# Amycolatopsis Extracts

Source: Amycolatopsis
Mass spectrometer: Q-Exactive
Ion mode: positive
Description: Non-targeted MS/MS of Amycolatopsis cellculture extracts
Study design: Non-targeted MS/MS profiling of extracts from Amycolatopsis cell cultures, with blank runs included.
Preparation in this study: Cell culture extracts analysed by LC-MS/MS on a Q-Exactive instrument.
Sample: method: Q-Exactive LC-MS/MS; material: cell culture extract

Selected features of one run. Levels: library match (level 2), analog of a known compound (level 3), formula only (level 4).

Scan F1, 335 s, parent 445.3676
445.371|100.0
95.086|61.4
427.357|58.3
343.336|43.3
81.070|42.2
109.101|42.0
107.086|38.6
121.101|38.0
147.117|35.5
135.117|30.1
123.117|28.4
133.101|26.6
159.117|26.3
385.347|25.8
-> Ion formula C29H49O3+; adduct and structure open.
Peak assignments: m/z 445.371 precursor | m/z 427.357 C29H47O2+ (loss of H2O) | m/z 385.347 C27H45O+ (loss of C2H4O2) | m/z 343.336 C25H43+ | m/z 159.117 C12H15+ | m/z 147.117 C11H15+ | m/z 135.117 C10H15+ | m/z 133.101 C10H13+ | m/z 123.117 C9H15+ | m/z 121.101 C9H13+ | m/z 109.101 C8H13+ | m/z 107.086 C8H11+ | m/z 95.086 C7H11+ | m/z 81.070 C6H9+

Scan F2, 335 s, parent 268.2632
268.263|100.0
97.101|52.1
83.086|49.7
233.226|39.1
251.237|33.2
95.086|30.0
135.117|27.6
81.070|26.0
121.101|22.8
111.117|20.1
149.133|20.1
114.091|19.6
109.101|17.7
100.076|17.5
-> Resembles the [M+H]+ spectrum of FA 18:1 amide (m/z 282.2791); the precursor differs by -CH2. That gives C17H33NO ([M+H]+). Most simply one CH2 fewer (demethylated form or lower homolog), position undetermined. The scaffold is a hypothesis.
Peak assignments: m/z 268.263 precursor | m/z 251.237 C17H31O+ (loss of NH3) | m/z 233.226 C17H29+ (loss of H2O + NH3) | m/z 135.117 C10H15+ | m/z 121.101 C9H13+ | m/z 114.091 C6H12NO+ | m/z 111.117 C8H15+ | m/z 109.101 C8H13+ | m/z 100.076 C5H10NO+ | m/z 97.101 C7H13+ | m/z 95.086 C7H11+ | m/z 83.086 C6H11+ | m/z 81.070 C6H9+

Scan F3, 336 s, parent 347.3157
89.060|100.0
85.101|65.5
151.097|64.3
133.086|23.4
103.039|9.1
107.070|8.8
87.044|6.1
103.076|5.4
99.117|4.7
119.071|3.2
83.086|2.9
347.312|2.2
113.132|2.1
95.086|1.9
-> Ion formula C20H43O4+; adduct and structure open. Class: Organooxygen compounds.
Peak assignments: m/z 347.312 precursor | m/z 151.097 C6H15O4+ | m/z 107.070 C4H11O3+ | m/z 103.076 C5H11O2+ | m/z 103.039 C4H7O3+ | m/z 99.117 C7H15+ | m/z 87.044 C4H7O2+ | m/z 85.101 C6H13+

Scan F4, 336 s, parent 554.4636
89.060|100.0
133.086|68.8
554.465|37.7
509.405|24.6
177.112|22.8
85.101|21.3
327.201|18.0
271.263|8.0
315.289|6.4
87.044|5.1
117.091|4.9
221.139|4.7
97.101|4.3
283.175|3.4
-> C29H64NO8+; most likely C29H60O8 as [M+NH4]+. No structure assigned. Class: Organooxygen compounds.
Possible structures for C29H60O8 [M+NH4]+ (probability): CCCCCCCCCCCCCCCOCCOCCOCCOCCOCCOCCOCCO: 48% | not listed: 52%
Peak assignments: m/z 554.465 precursor | m/z 509.405 C27H57O8+ (loss of C2H7N) | m/z 327.201 C14H31O8+ | m/z 271.263 C17H35O2+ | m/z 117.091 C6H13O2+ | m/z 97.101 C7H13+ | m/z 87.044 C4H7O2+ | m/z 85.101 C6H13+

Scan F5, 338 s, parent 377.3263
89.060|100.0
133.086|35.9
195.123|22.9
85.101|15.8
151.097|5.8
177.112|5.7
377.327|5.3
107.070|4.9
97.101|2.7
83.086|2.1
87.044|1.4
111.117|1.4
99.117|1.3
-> C21H45O5+; most likely C21H44O5 as [M+H]+. No structure assigned. Class: Organooxygen compounds.
Possible structures for C21H44O5 [M+H]+ (probability): 2-[2-[2-(2-tridecoxyethoxy)ethoxy]ethoxy]ethanol, CCCCCCCCCCCCCOCCOCCOCCOCCO: 43% | 2-[2-[2-[2-(11-methyldodecoxy)ethoxy]ethoxy]ethoxy]ethanol, CC(C)CCCCCCCCCCOCCOCCOCCOCCO: 5% | not listed: 52%
Peak assignments: m/z 377.327 precursor | m/z 195.123 C8H19O5+ | m/z 151.097 C6H15O4+ | m/z 107.070 C4H11O3+ | m/z 85.101 C6H13+

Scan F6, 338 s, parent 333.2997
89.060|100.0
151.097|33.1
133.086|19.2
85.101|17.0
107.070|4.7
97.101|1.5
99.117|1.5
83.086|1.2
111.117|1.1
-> Ion formula C19H41O4+; adduct and structure open. Class: Organooxygen compounds.
Peak assignments: m/z 151.097 C6H15O4+ | m/z 107.070 C4H11O3+ | m/z 85.101 C6H13+

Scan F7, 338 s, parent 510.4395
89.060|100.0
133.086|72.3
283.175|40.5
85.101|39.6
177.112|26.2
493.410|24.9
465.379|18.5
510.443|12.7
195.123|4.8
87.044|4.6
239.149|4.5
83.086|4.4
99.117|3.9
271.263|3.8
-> C27H60NO7+; most likely C27H56O7 as [M+NH4]+. No structure assigned. Class: Organooxygen compounds.
Possible structures for C27H56O7 [M+NH4]+ (probability): CCCCCCCCCCCCCCCOCCOCCOCCOCCOCCOCCO: 50% | not listed: 50%
Peak assignments: m/z 493.410 C27H57O7+ (loss of NH3) | m/z 465.379 C25H53O7+ (loss of C2H7N) | m/z 283.175 C12H27O7+ | m/z 239.149 C10H23O6+ | m/z 195.123 C8H19O5+ | m/z 87.044 C4H7O2+ | m/z 85.101 C6H13+ | m/z 83.086 C6H11+

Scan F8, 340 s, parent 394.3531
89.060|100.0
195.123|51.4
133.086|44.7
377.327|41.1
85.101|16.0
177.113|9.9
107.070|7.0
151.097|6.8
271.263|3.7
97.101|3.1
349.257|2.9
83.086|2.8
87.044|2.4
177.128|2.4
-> C21H48NO5+; most likely C21H44O5 as [M+NH4]+. No structure assigned. Class: Organooxygen compounds.
Possible structures for C21H44O5 [M+NH4]+ (probability): 2-[2-[2-(2-tridecoxyethoxy)ethoxy]ethoxy]ethanol, CCCCCCCCCCCCCOCCOCCOCCOCCO: 13% | 2-[2-[2-(2-tridecan-7-yloxyethoxy)ethoxy]ethoxy]ethanol, CCCCCCC(CCCCCC)OCCOCCOCCOCCO: 6% | CCCCCCCCCCCC(C)OCCOCCOCCOCCO (in silico): 4% | not listed: 77%
Peak assignments: m/z 377.327 C21H45O5+ (loss of NH3) | m/z 195.123 C8H19O5+ | m/z 151.097 C6H15O4+ | m/z 107.070 C4H11O3+ | m/z 85.101 C6H13+

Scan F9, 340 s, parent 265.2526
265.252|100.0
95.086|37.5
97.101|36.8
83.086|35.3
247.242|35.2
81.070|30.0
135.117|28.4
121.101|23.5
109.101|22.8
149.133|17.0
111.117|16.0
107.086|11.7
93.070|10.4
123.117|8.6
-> Ion formula C18H33O+; adduct and structure open. Class: Fatty Acyls.
Peak assignments: m/z 265.252 precursor | m/z 247.242 C18H31+ (loss of H2O) | m/z 149.133 C11H17+ | m/z 135.117 C10H15+ | m/z 123.117 C9H15+ | m/z 121.101 C9H13+ | m/z 111.117 C8H15+ | m/z 109.101 C8H13+ | m/z 107.086 C8H11+ | m/z 97.101 C7H13+ | m/z 95.086 C7H11+ | m/z 93.070 C7H9+ | m/z 83.086 C6H11+ | m/z 81.070 C6H9+

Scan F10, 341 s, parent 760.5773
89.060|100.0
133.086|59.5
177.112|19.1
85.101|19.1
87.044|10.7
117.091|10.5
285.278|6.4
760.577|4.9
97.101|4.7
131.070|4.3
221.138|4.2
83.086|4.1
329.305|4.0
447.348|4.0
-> C38H82NO13+; most likely C38H78O13 as [M+NH4]+. No structure assigned. Class: Organooxygen compounds.
Possible structures for C38H78O13 [M+NH4]+ (probability): CCCCCCCCCCCCCCOCCOCCOCCOCCOCCOCCOCCOCCOCCOCCOCCOCCO: 30% | not listed: 70%
Peak assignments: m/z 760.577 precursor | m/z 329.305 C20H41O3+ | m/z 285.278 C18H37O2+ | m/z 221.138 C10H21O5+ | m/z 177.112 C8H17O4+ | m/z 133.086 C6H13O3+ | m/z 131.070 C6H11O3+ | m/z 117.091 C6H13O2+ | m/z 97.101 C7H13+ | m/z 89.060 C4H9O2+ | m/z 87.044 C4H7O2+ | m/z 85.101 C6H13+ | m/z 83.086 C6H11+

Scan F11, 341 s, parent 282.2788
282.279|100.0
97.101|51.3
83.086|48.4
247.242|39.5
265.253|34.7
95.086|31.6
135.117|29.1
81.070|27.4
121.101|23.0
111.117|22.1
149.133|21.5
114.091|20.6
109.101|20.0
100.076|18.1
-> Ion formula C18H36NO+; adduct and structure open. Class: Fatty Acyls. May be an in-source fragment.
Peak assignments: m/z 282.279 precursor | m/z 265.253 C18H33O+ (loss of NH3) | m/z 247.242 C18H31+ (loss of H2O + NH3) | m/z 149.133 C11H17+ | m/z 135.117 C10H15+ | m/z 121.101 C9H13+ | m/z 114.091 C6H12NO+ | m/z 111.117 C8H15+ | m/z 109.101 C8H13+ | m/z 100.076 C5H10NO+ | m/z 97.101 C7H13+ | m/z 95.086 C7H11+ | m/z 83.086 C6H11+ | m/z 81.070 C6H9+

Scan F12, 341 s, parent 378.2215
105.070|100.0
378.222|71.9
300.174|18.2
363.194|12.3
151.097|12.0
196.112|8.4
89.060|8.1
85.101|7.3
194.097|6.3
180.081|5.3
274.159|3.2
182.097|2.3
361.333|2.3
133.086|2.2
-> C28H28N+; most likely C28H27N as [M+H]+. No structure assigned. Class: Benzene and substituted derivatives.
Possible structures for C28H27N [M+H]+ (probability): 4-(1-phenylethyl)-N-[4-(1-phenylethyl)phenyl]aniline, CC(c1ccccc1)c1ccc(Nc2ccc(C(C)c3ccccc3)cc2)cc1: 30% | 2-(1-phenylethyl)-N-[2-(1-phenylethyl)phenyl]aniline, CC(c1ccccc1)c1ccccc1Nc1ccccc1C(C)c1ccccc1: 11% | 3-(1-phenylethyl)-N-[3-(1-phenylethyl)phenyl]aniline, CC(c1ccccc1)c1cccc(Nc2cccc(C(C)c3ccccc3)c2)c1: 6% | not listed: 53%
Peak assignments: m/z 378.222 precursor | m/z 300.174 C22H22N+ (loss of C6H6) | m/z 196.112 C14H14N+ | m/z 194.097 C14H12N+ | m/z 180.081 C13H10N+ | m/z 105.070 C8H9+ | m/z 85.101 C6H13+

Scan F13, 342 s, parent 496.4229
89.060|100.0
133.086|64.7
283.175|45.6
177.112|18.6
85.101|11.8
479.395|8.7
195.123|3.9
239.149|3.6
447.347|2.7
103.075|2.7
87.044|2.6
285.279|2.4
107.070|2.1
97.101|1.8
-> C26H58NO7+; most likely C26H54O7 as [M+NH4]+. No structure assigned. Class: Organooxygen compounds.
Possible structures for C26H54O7 [M+NH4]+ (probability): 3,6,9,12,15,18-Hexaoxadotriacontan-1-ol, CCCCCCCCCCCCCCOCCOCCOCCOCCOCCOCCO: 30% | CCCCCCCCCCCCC(C)OCCOCCOCCOCCOCCOCCO (in silico): 7% | not listed: 63%
Peak assignments: m/z 479.395 C26H55O7+ (loss of NH3) | m/z 283.175 C12H27O7+ | m/z 85.101 C6H13+

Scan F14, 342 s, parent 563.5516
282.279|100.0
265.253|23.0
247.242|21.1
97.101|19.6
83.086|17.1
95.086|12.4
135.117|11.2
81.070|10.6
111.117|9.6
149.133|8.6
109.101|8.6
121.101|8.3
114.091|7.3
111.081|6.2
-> Ion formula C36H71N2O2+; adduct and structure open. Class: Fatty Acyls.
Peak assignments: m/z 282.279 C18H36NO+ | m/z 265.253 C18H33O+ | m/z 247.242 C18H31+ | m/z 149.133 C11H17+ | m/z 135.117 C10H15+ | m/z 121.101 C9H13+ | m/z 114.091 C6H12NO+ | m/z 111.117 C8H15+ | m/z 111.081 C7H11O+ | m/z 109.101 C8H13+ | m/z 97.101 C7H13+ | m/z 95.086 C7H11+ | m/z 83.086 C6H11+ | m/z 81.070 C6H9+

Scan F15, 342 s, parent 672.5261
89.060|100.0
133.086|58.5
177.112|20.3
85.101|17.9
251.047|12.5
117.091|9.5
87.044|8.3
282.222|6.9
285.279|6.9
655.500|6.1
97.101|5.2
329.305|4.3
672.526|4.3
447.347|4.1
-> C34H74NO11+; most likely C34H70O11 as [M+NH4]+. No structure assigned. Class: Organooxygen compounds.
Possible structures for C34H70O11 [M+NH4]+ (probability): CCCCCCCCCCCCCCOCCOCCOCCOCCOCCOCCOCCOCCOCCOCCO: 50% | not listed: 50%
Peak assignments: m/z 672.526 precursor | m/z 655.500 C34H71O11+ (loss of NH3) | m/z 329.305 C20H41O3+ | m/z 285.279 C18H37O2+ | m/z 282.222 C20H28N+ | m/z 177.112 C8H17O4+ | m/z 133.086 C6H13O3+ | m/z 117.091 C6H13O2+ | m/z 97.101 C7H13+ | m/z 89.060 C4H9O2+ | m/z 87.044 C4H7O2+ | m/z 85.101 C6H13+

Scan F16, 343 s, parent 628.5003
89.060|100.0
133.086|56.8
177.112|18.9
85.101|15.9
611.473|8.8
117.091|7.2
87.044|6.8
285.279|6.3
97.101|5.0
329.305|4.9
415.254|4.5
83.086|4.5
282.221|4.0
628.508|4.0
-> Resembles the [M+NH4]+ spectrum of Polidocanol (CCCCCCCCCCCCOCCOCCOCCOCCOCCOCCOCCOCCOCCO, m/z 600.4681); the precursor differs by +C2H4. That gives C32H66O10 ([M+NH4]+). Reads as C2H4 more (chain two carbons longer, or two methyls).
Peak assignments: m/z 611.473 C32H67O10+ (loss of NH3) | m/z 415.254 C18H39O10+ | m/z 329.305 C20H41O3+ | m/z 285.279 C18H37O2+ | m/z 177.112 C8H17O4+ | m/z 133.086 C6H13O3+ | m/z 117.091 C6H13O2+ | m/z 97.101 C7H13+ | m/z 89.060 C4H9O2+ | m/z 87.044 C4H7O2+ | m/z 85.101 C6H13+ | m/z 83.086 C6H11+

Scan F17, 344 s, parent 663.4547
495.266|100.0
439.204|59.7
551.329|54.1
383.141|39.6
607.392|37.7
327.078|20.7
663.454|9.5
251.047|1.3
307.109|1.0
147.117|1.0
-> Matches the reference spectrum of Tris(2,4-di-tert-butylphenyl)phosphate. Formula C42H63O4P, ion [M+H]+, structure CC(C)(C)c1ccc(OP(=O)(Oc2ccc(C(C)(C)C)cc2C(C)(C)C)Oc2ccc(C(C)(C)C)cc2C(C)(C)C)c(C(C)(C)C)c1. Isomers are not excluded. Compound class: Organic phosphoric acids and derivatives.
Peak assignments: m/z 663.454 precursor | m/z 607.392 C38H56O4P+ (loss of C4H8) | m/z 551.329 C34H48O4P+ | m/z 495.266 C30H40O4P+ | m/z 439.204 C26H32O4P+ | m/z 383.141 C22H24O4P+

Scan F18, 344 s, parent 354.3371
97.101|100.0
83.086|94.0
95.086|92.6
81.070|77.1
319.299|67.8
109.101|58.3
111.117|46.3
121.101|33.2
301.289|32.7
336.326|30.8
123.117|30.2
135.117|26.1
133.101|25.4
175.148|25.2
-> Ion formula C22H44NO2+; adduct and structure open.
Peak assignments: m/z 336.326 C22H42NO+ (loss of H2O) | m/z 319.299 C22H39O+ (loss of H2O + NH3) | m/z 301.289 C22H37+ (loss of 2 H2O + NH3) | m/z 175.148 C13H19+ | m/z 135.117 C10H15+ | m/z 133.101 C10H13+ | m/z 123.117 C9H15+ | m/z 121.101 C9H13+ | m/z 111.117 C8H15+ | m/z 109.101 C8H13+ | m/z 97.101 C7H13+ | m/z 95.086 C7H11+ | m/z 83.086 C6H11+ | m/z 81.070 C6H9+

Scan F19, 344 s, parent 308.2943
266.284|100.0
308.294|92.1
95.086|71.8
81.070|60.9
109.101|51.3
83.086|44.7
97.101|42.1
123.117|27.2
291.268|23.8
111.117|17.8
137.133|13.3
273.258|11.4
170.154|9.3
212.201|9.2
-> Ion formula C20H38NO+; adduct and structure open.
Possible structures for C20H37NO [M+H]+ (probability): N-[(9Z,12Z)-octadeca-9,12-dienyl]acetamide, CCCCCC=CCC=CCCCCCCCCNC(C)=O: 40% | not listed: 60%
Peak assignments: m/z 308.294 precursor | m/z 291.268 C20H35O+ (loss of NH3) | m/z 273.258 C20H33+ (loss of H2O + NH3) | m/z 266.284 C18H36N+ (loss of C2H2O) | m/z 212.201 C13H26NO+ (loss of C7H12) | m/z 170.154 C10H20NO+ | m/z 137.133 C10H17+ | m/z 123.117 C9H15+ | m/z 111.117 C8H15+ | m/z 109.101 C8H13+ | m/z 97.101 C7H13+ | m/z 95.086 C7H11+ | m/z 83.086 C6H11+ | m/z 81.070 C6H9+

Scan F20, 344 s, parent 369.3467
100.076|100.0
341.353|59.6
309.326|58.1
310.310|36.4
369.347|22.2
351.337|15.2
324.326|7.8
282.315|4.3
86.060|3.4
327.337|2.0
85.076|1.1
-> C22H45N2O2+ fits the precursor and fragments; [M+H]+ of C22H44N2O2. Structure not assigned.
Peak assignments: m/z 369.347 precursor | m/z 351.337 C22H43N2O+ (loss of H2O) | m/z 341.353 C21H45N2O+ (loss of CO) | m/z 324.326 C21H42NO+ (loss of CH3NO) | m/z 310.310 C20H40NO+ (loss of C2H5NO) | m/z 309.326 C20H41N2+ (loss of C2H4O2) | m/z 282.315 C19H40N+ (loss of C3H5NO2) | m/z 100.076 C5H10NO+

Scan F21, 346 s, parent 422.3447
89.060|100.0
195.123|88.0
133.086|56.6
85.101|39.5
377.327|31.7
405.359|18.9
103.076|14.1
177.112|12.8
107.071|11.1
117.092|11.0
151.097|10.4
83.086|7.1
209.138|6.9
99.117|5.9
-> C22H48NO6+; most likely C22H44O6 as [M+NH4]+. No structure assigned. Class: Carboxylic acids and derivatives.
Possible structures for C22H44O6 [M+NH4]+ (probability): CCCCCCCCCCCCCOCCOCCOCCOCCOC=O (in silico): 12% | not listed: 88%
Peak assignments: m/z 377.327 C21H45O5+ (loss of CH3NO) | m/z 209.138 C9H21O5+ | m/z 195.123 C8H19O5+ | m/z 151.097 C6H15O4+ | m/z 117.092 C6H13O2+ | m/z 107.071 C4H11O3+ | m/z 103.076 C5H11O2+ | m/z 99.117 C7H15+ | m/z 85.101 C6H13+ | m/z 83.086 C6H11+

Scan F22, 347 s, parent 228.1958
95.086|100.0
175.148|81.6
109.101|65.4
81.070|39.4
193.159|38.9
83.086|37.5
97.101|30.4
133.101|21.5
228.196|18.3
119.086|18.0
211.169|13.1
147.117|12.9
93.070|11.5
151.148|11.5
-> Ion formula C13H26NO2+; adduct and structure open. Class: Fatty Acyls.
Peak assignments: m/z 228.196 precursor | m/z 211.169 C13H23O2+ (loss of NH3) | m/z 193.159 C13H21O+ (loss of H2O + NH3) | m/z 175.148 C13H19+ (loss of 2 H2O + NH3) | m/z 151.148 C11H19+ (loss of C2H7NO2) | m/z 147.117 C11H15+ (loss of C2H11NO2) | m/z 133.101 C10H13+ (loss of C3H13NO2) | m/z 119.086 C9H11+ | m/z 109.101 C8H13+ | m/z 97.101 C7H13+ | m/z 95.086 C7H11+ | m/z 93.070 C7H9+ | m/z 83.086 C6H11+ | m/z 81.070 C6H9+

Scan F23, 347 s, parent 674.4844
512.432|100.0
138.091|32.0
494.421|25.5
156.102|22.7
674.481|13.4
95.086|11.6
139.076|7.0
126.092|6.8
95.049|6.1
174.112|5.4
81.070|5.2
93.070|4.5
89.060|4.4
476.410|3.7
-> [M+H]+ of HexCer 30:2;O4, C36H67NO10.
Peak assignments: m/z 674.481 precursor | m/z 512.432 C30H58NO5+ | m/z 494.421 C30H56NO4+ | m/z 174.112 C8H16NO3+ | m/z 156.102 C8H14NO2+ | m/z 139.076 C8H11O2+ | m/z 138.091 C8H12NO+ | m/z 126.092 C7H12NO+ | m/z 95.086 C7H11+ | m/z 95.049 C6H7O+ | m/z 93.070 C7H9+ | m/z 81.070 C6H9+

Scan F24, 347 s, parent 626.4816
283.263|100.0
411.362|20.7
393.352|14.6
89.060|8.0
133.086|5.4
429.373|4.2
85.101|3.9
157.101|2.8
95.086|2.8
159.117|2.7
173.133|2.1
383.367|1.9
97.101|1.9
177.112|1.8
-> C32H68NO10+; most likely C32H64O10 as [M+NH4]+. No structure assigned. Class: Fatty Acyls.
Possible structures for C32H64O10 [M+NH4]+ (probability): CCCCCCCCCCCCCCCC(=O)OCCOCCOCCOCCOCCOCCOCCOCCO: 52% | not listed: 48%
Peak assignments: m/z 283.263 C18H35O2+ | m/z 133.086 C6H13O3+ | m/z 89.060 C4H9O2+

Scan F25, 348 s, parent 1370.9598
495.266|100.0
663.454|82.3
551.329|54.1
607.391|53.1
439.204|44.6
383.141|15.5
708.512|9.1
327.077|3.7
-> Unassigned.

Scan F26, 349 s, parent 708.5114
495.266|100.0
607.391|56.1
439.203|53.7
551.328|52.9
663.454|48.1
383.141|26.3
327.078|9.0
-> Not annotated.

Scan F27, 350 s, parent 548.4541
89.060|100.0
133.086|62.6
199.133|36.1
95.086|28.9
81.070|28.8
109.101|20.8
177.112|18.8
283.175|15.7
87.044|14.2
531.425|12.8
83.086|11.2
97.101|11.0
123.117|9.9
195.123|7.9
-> C30H62NO7+; most likely C30H58O7 as [M+NH4]+. No structure assigned.
Possible structures for C30H58O7 [M+NH4]+ (probability): CCCCCC=CCC=CCCCCCCCCOCCOCCOCCOCCOCCOCCO (in silico): 20% | not listed: 80%
Peak assignments: m/z 531.425 C30H59O7+ (loss of NH3) | m/z 283.175 C12H27O7+ | m/z 199.133 C11H19O3+ | m/z 195.123 C8H19O5+ | m/z 123.117 C9H15+ | m/z 109.101 C8H13+ | m/z 97.101 C7H13+ | m/z 95.086 C7H11+ | m/z 87.044 C4H7O2+ | m/z 83.086 C6H11+ | m/z 81.070 C6H9+

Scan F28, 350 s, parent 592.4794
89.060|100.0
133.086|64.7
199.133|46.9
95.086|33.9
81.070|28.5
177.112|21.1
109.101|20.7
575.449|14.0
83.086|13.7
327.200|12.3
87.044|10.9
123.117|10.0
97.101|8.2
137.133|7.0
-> C32H66NO8+; most likely C32H62O8 as [M+NH4]+. No structure assigned.
Possible structures for C32H62O8 [M+NH4]+ (probability): CCCCCC=CCC=CCCCCCCCCOCCOCCOCCOCCOCCOCCOCCO (in silico): 21% | not listed: 79%
Peak assignments: m/z 575.449 C32H63O8+ (loss of NH3) | m/z 327.200 C14H31O8+ | m/z 199.133 C11H19O3+ | m/z 137.133 C10H17+ | m/z 123.117 C9H15+ | m/z 109.101 C8H13+ | m/z 97.101 C7H13+ | m/z 95.086 C7H11+ | m/z 87.044 C4H7O2+ | m/z 83.086 C6H11+ | m/z 81.070 C6H9+

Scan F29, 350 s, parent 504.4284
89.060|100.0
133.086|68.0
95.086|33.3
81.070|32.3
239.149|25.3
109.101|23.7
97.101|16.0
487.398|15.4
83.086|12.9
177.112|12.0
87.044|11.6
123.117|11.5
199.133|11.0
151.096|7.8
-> C28H58NO6+; most likely C28H54O6 as [M+NH4]+. No structure assigned.
Possible structures for C28H54O6 [M+NH4]+ (probability): CCCCCC=CCC=CCCCCCCCCOCCOCCOCCOCCOCCO (in silico): 17% | not listed: 83%
Peak assignments: m/z 487.398 C28H55O6+ (loss of NH3) | m/z 239.149 C10H23O6+ | m/z 199.133 C11H19O3+ | m/z 151.096 C6H15O4+ | m/z 123.117 C9H15+ | m/z 109.101 C8H13+ | m/z 97.101 C7H13+ | m/z 95.086 C7H11+ | m/z 87.044 C4H7O2+ | m/z 83.086 C6H11+ | m/z 81.070 C6H9+

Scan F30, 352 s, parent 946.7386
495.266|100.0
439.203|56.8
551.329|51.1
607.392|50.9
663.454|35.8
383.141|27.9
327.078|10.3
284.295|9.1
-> No annotation.

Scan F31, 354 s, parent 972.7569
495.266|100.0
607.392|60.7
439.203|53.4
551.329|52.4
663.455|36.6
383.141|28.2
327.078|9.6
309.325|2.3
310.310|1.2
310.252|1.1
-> No annotation.

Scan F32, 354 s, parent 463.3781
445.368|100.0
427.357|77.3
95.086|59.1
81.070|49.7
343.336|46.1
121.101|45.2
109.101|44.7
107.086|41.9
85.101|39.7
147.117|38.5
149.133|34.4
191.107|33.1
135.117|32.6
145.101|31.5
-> Ion formula C29H51O4+; adduct and structure open.
Peak assignments: m/z 445.368 C29H49O3+ (loss of H2O) | m/z 427.357 C29H47O2+ (loss of 2 H2O) | m/z 343.336 C25H43+ | m/z 191.107 C12H15O2+ | m/z 149.133 C11H17+ | m/z 147.117 C11H15+ | m/z 145.101 C11H13+ | m/z 135.117 C10H15+ | m/z 121.101 C9H13+ | m/z 109.101 C8H13+ | m/z 107.086 C8H11+ | m/z 95.086 C7H11+ | m/z 85.101 C6H13+ | m/z 81.070 C6H9+

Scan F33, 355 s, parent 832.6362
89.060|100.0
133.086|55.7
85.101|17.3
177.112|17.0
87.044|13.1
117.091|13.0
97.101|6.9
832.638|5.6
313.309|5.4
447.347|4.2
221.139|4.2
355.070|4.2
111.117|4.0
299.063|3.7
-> C42H90NO14+; most likely C42H86O14 as [M+NH4]+. No structure assigned. Class: Organooxygen compounds.
Possible structures for C42H86O14 [M+NH4]+ (probability): CCCCCCCCCCCCCCCCOCCOCCOCCOCCOCCOCCOCCOCCOCCOCCOCCOCCOCCO: 30% | not listed: 70%
Peak assignments: m/z 832.638 precursor | m/z 447.347 C28H47O4+ | m/z 313.309 C20H41O2+ | m/z 221.139 C10H21O5+ | m/z 177.112 C8H17O4+ | m/z 133.086 C6H13O3+ | m/z 117.091 C6H13O2+ | m/z 111.117 C8H15+ | m/z 97.101 C7H13+ | m/z 89.060 C4H9O2+ | m/z 87.044 C4H7O2+ | m/z 85.101 C6H13+
